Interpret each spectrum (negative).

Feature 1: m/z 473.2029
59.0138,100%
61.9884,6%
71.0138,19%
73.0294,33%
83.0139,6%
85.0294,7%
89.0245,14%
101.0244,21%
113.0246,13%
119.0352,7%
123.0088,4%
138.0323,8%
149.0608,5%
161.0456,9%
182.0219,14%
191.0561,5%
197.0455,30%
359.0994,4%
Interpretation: Ion formula C22H33O11-; adduct and structure open. CE 27.5.
Assigned peaks: 59.0138 C2H3O2-; 71.0138 C3H3O2-; 73.0294 C3H5O2-; 83.0139 C4H3O2-; 85.0294 C4H5O2-; 89.0245 C3H5O3-; 101.0244 C4H5O3-; 113.0246 C5H5O3-; 119.0352 C4H7O4-; 149.0608 C9H9O2-; 161.0456 C6H9O5-; 182.0219 C8H6O5-•; 191.0561 C7H11O6-; 197.0455 C9H9O5-; 359.0994 C15H19O10- (C7H14O lost)

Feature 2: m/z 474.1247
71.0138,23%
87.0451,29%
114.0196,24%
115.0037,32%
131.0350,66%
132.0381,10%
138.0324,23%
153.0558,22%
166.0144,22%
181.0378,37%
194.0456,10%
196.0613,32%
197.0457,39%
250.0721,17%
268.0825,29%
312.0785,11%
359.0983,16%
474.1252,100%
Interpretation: Ion formula probably C19H24NO13-. CE 27.5.
Assigned peaks: 71.0138 C3H3O2-; 87.0451 C4H7O2-; 114.0196 C4H4NO3-; 115.0037 C4H3O4-; 131.0350 C5H7O4-; 138.0324 C7H6O3-•; 153.0558 C8H9O3-; 166.0144 C7H4NO4-; 181.0378 C8H7NO4-•; 194.0456 C9H8NO4-; 196.0613 C9H10NO4-; 197.0457 C9H9O5-; 250.0721 C12H12NO5-; 268.0825 C12H14NO6-; 359.0983 C15H19O10- (C4H5NO3 lost); 474.1252 C19H24NO13- (precursor)

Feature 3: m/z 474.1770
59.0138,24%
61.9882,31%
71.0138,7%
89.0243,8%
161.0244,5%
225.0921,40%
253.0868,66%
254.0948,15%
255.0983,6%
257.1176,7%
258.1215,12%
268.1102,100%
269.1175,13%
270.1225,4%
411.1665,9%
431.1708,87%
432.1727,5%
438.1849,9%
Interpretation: Level 4: C24H28NO9-. CE 27.5.
Assigned peaks: 59.0138 C2H3O2-; 71.0138 C3H3O2-; 89.0243 C3H5O3-; 161.0244 C9H5O3-; 225.0921 C15H13O2-; 253.0868 C16H13O3-; 254.0948 C16H14O3-•; 257.1176 C16H17O3-; 268.1102 C17H16O3-•; 269.1175 C17H17O3-; 431.1708 C23H27O8- (HNCO lost)

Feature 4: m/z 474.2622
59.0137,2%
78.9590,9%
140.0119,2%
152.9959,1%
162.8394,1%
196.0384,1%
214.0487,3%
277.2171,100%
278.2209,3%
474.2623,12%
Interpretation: lysophosphatidylethanolamine; LPE 18:3; C23H42NO7P; [M-H]-. CE 27.5.
Assigned peaks: 78.9590 O3P-; 277.2171 C18H29O2- (C5H12NO5P lost); 474.2623 C23H41NO7P- (precursor)

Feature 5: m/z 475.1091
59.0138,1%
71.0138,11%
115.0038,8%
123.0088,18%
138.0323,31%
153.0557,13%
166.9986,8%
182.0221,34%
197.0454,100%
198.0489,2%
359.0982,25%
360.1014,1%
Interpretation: C19H23O14-; most likely C19H24O14 as [M-H]-. No structure assigned. Likely class: Tannins. CE 27.5.
Assigned peaks: 71.0138 C3H3O2-; 115.0038 C4H3O4-; 138.0323 C7H6O3-•; 153.0557 C8H9O3-; 182.0221 C8H6O5-•; 197.0454 C9H9O5-; 359.0982 C15H19O10- (C4H4O4 lost)
Structure candidates for C19H24O14 [M-H]-, most likely first: 15% COc1cc(C(=O)OC(CC(=O)O)C(=O)O)cc(OC)c1OC1OC(CO)C(O)C(O)C1O (in silico); 85% not listed

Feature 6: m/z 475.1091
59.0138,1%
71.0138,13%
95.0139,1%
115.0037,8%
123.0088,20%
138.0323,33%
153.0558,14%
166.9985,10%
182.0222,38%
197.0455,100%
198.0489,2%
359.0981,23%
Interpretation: C19H23O14-; most likely C19H24O14 as [M-H]-. No structure assigned. Likely class: Tannins. CE 27.5.
Assigned peaks: 71.0138 C3H3O2-; 115.0037 C4H3O4-; 138.0323 C7H6O3-•; 153.0558 C8H9O3-; 182.0222 C8H6O5-•; 197.0455 C9H9O5-; 359.0981 C15H19O10- (C4H4O4 lost)
Structure candidates for C19H24O14 [M-H]-, most likely first: 15% COc1cc(C(=O)OC(CC(=O)O)C(=O)O)cc(OC)c1OC1OC(CO)C(O)C(O)C1O (in silico); 85% not listed

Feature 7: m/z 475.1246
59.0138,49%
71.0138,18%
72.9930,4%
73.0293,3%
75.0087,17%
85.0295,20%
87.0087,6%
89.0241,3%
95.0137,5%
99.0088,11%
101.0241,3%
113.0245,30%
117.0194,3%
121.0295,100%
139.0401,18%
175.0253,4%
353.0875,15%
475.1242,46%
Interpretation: C23H23O11-; most likely C23H24O11 as [M-H]-. No structure assigned. Likely class: Organooxygen compounds. CE 27.5.
Assigned peaks: 59.0138 C2H3O2-; 71.0138 C3H3O2-; 75.0087 C2H3O3-; 85.0295 C4H5O2-; 87.0087 C3H3O3-; 95.0137 C5H3O2-; 99.0088 C4H3O3-; 113.0245 C5H5O3-; 121.0295 C7H5O2-; 139.0401 C7H7O3-; 353.0875 C16H17O9- (C7H6O2 lost); 475.1242 C23H23O11- (precursor)
Structure candidates for C23H24O11 [M-H]-, most likely first: 9% O=C(OCC(COC1OC(C(=O)O)C(O)C(O)C1O)OC(=O)c1ccccc1)c1ccccc1 (in silico); 4% O=C(OCC(COC(=O)c1ccccc1)OC1OC(C(=O)O)C(O)C(O)C1O)c1ccccc1 (in silico); 87% not listed

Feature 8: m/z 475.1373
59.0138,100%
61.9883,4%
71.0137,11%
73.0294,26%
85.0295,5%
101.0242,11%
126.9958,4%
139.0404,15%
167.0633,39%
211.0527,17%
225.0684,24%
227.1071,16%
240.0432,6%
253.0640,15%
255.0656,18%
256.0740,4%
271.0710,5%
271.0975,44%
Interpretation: C20H28O11P- fits the precursor and fragments; [M-H]- of C20H29O11P. Structure not assigned. CE 27.5.
Assigned peaks: 59.0138 C2H3O2-; 71.0137 C3H3O2-; 73.0294 C3H5O2-; 85.0295 C4H5O2-; 101.0242 C4H5O3-; 139.0404 C7H7O3-; 211.0527 C10H12O3P-; 225.0684 C11H14O3P-; 227.1071 C15H15O2-; 253.0640 C12H14O4P-; 255.0656 C15H11O4-; 271.0975 C16H15O4-

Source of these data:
Species named by the depositors: Stemona japonica
Instrument: Q Exactive
Study: Reference metabolome of Stemona japonica, several tissues, redundant spectra removed
